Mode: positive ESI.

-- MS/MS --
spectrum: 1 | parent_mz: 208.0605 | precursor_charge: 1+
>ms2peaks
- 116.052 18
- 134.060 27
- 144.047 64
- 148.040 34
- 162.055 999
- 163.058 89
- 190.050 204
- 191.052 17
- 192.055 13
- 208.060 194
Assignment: C10H10NO4+; most likely C10H9NO4 as [M+H]+. No structure assigned. Confidence 0.98. tR 93 s.
Assigned peaks: 208.060 precursor; 190.050 C10H8NO3+; 162.055 C9H8NO2+
Possible structures for C10H9NO4 [M+H]+ (probability): 8% 2-(6-hydroxy-2-oxo-1,3-dihydroindol-3-yl)acetic acid, O=C(O)CC1C(=O)Nc2cc(O)ccc21; 7% 2-(7-hydroxy-2-oxo-1,3-dihydroindol-3-yl)acetic acid, O=C(O)CC1C(=O)Nc2c(O)cccc21; 5% 2-(5-hydroxy-2-oxo-1,3-dihydroindol-3-yl)acetic acid, O=C(O)CC1C(=O)Nc2ccc(O)cc21 (in silico); 80% something else

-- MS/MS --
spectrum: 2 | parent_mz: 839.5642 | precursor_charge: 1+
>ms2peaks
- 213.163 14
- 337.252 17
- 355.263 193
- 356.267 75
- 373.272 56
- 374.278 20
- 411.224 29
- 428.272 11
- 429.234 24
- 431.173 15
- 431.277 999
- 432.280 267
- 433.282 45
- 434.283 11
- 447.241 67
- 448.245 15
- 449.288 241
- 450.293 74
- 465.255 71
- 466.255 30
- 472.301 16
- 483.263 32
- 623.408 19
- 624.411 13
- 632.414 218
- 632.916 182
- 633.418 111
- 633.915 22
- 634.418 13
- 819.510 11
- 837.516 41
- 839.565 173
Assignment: Ion formula C48H80NaO10+; adduct and structure open. Likely class: Steroids and steroid derivatives. Confidence 1.00. tR 237 s.
Assigned peaks: 839.565 precursor; 449.288 C24H42NaO6+; 447.241 C25H35O7+; 373.272 C22H38NaO3+

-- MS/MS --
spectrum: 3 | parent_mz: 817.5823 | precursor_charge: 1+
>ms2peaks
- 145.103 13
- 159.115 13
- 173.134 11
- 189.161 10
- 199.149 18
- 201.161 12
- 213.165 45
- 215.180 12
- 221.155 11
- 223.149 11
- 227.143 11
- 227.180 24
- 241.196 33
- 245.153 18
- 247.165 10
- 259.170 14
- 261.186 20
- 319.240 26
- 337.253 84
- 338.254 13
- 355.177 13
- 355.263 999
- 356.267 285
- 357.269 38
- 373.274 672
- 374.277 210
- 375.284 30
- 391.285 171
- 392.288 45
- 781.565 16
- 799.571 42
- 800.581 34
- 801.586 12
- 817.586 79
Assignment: Ion formula C48H81O10+; adduct and structure open. Confidence 1.00. tR 238 s.
Assigned peaks: 817.586 precursor; 799.571 C48H79O9+; 391.285 C24H39O4+; 373.274 C24H37O3+; 355.263 C24H35O2+; 337.253 C24H33O+; 213.165 C16H21+
Possible structures for C24H40O5 [2M+H]+ (probability): 30% cholic acid, CC(CCC(=O)O)C1CCC2C3C(O)CC4CC(O)CCC4(C)C3CC(O)C12C; 70% something else

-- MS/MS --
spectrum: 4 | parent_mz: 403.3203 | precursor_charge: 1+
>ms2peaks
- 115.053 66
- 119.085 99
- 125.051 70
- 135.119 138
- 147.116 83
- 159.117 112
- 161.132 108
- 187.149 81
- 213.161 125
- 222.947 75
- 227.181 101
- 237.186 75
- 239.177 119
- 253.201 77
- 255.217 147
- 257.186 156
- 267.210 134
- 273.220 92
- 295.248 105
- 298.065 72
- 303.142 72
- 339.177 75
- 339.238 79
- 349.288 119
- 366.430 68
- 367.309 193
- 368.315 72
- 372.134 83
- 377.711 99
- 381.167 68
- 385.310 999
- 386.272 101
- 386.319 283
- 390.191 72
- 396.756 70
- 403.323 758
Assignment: Ion formula C26H43O3+; adduct and structure open. Confidence 0.96. tR 269 s.
Assigned peaks: 403.323 precursor; 386.319 C26H42O2+•; 385.310 C26H41O2+; 237.186 C15H25O2+; 227.181 C17H23+; 187.149 C14H19+; 159.117 C12H15+; 119.085 C9H11+
Possible structures for C26H42O3 [M+H]+ (probability): 12% CC(CCCC(C)(C)O)C1CCC2C(C=CC3=CC(O)CC(O)C3)=CCCC21C; 4% CC(=O)C12CCCCC1CC1C3CC(C)C4(O)CC(O)CCC4(C)C3CCC12C; 3% CC(=O)CCC1OC2CC3C4CCC5CC(O)CCC5(C)C4CCC3(C)C2C1C; 81% something else

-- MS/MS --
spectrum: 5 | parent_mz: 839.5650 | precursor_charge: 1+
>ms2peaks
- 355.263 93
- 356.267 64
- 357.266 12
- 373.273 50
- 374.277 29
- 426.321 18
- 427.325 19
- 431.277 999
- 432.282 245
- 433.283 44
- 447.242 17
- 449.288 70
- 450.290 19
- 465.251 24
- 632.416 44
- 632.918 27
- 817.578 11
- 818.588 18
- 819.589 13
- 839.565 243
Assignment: Ion formula C48H80NaO10+; adduct and structure open. Confidence 1.00. tR 274 s.
Assigned peaks: 839.565 precursor; 449.288 C24H42NaO6+; 431.277 C24H40NaO5+

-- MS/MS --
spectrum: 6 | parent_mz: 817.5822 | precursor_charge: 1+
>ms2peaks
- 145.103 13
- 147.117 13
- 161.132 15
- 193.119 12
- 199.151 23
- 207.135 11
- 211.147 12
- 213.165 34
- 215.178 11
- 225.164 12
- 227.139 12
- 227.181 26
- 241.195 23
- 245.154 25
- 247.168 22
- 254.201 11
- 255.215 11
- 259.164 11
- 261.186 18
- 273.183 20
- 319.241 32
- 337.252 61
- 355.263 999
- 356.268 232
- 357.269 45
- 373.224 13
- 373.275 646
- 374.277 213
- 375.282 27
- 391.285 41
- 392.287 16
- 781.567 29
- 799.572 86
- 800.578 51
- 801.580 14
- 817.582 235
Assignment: Ion formula C48H81O10+; adduct and structure open. Likely class: Steroids and steroid derivatives. Confidence 1.00. tR 274 s.
Assigned peaks: 817.582 precursor; 799.572 C48H79O9+; 391.285 C24H39O4+; 373.275 C24H37O3+; 355.263 C24H35O2+; 337.252 C24H33O+
Possible structures for C24H40O5 [2M+H]+ (probability): 30% cholic acid, CC(CCC(=O)O)C1CCC2C3C(O)CC4CC(O)CCC4(C)C3CC(O)C12C; 70% something else

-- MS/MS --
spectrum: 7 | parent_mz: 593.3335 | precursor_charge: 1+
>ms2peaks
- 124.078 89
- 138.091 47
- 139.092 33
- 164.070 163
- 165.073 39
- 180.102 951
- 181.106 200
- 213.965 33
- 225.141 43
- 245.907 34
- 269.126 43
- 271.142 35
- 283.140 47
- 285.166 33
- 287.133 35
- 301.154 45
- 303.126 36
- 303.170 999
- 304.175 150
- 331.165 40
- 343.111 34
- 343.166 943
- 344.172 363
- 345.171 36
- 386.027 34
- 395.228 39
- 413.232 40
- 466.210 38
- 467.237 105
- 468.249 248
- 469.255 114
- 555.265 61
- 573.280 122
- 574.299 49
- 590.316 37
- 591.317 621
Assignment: C33H45N4O6+; most likely C33H44N4O6 as [M+H]+. No structure assigned. Likely class: Tetrapyrroles and derivatives. Confidence 0.95. tR 278 s.
Assigned peaks: 468.249 C26H34N3O5+; 467.237 C30H31N2O3+; 343.166 C19H23N2O4+; 303.170 C17H23N2O3+; 283.140 C12H19N4O4+; 269.126 C11H17N4O4+; 180.102 C10H14NO2+; 138.091 C8H12NO+
Possible structures for C33H44N4O6 [M+H]+ (probability): 47% Urobilinogen, CCC1=C(C)C(Cc2[nH]c(Cc3[nH]c(CC4NC(=O)C(C)=C4CC)c(C)c3CCC(=O)O)c(CCC(=O)O)c2C)NC1=O; 14% CCC1=C(C)C(Cc2[nH]c(Cc3[nH]c(CC4NC(=O)C(CC)=C4C)c(C)c3CCC(=O)O)c(CCC(=O)O)c2C)NC1=O; 39% something else

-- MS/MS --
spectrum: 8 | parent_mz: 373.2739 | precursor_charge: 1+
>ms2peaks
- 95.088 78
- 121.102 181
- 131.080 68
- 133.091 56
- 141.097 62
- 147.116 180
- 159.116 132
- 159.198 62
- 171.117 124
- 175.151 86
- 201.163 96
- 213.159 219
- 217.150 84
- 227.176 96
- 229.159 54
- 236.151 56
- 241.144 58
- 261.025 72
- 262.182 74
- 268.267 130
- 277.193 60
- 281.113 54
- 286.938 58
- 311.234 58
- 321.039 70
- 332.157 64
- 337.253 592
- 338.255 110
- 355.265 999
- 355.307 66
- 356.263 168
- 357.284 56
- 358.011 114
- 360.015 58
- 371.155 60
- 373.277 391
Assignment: Ion formula C24H37O3+; adduct and structure open. Likely class: Steroids and steroid derivatives. Confidence 1.00. tR 318 s.
Assigned peaks: 373.277 precursor; 355.265 C24H35O2+; 337.253 C24H33O+; 229.159 C16H21O+; 171.117 C13H15+; 147.116 C11H15+; 121.102 C9H13+

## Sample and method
Species: Homo sapiens
Mass spectrometer: impact
Time: day 6
Material: feces
Method: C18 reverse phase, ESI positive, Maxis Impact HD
Extract: ethanol-water (9:1)
Clinical group: healthy
Study: Malawi Legume Study
Repository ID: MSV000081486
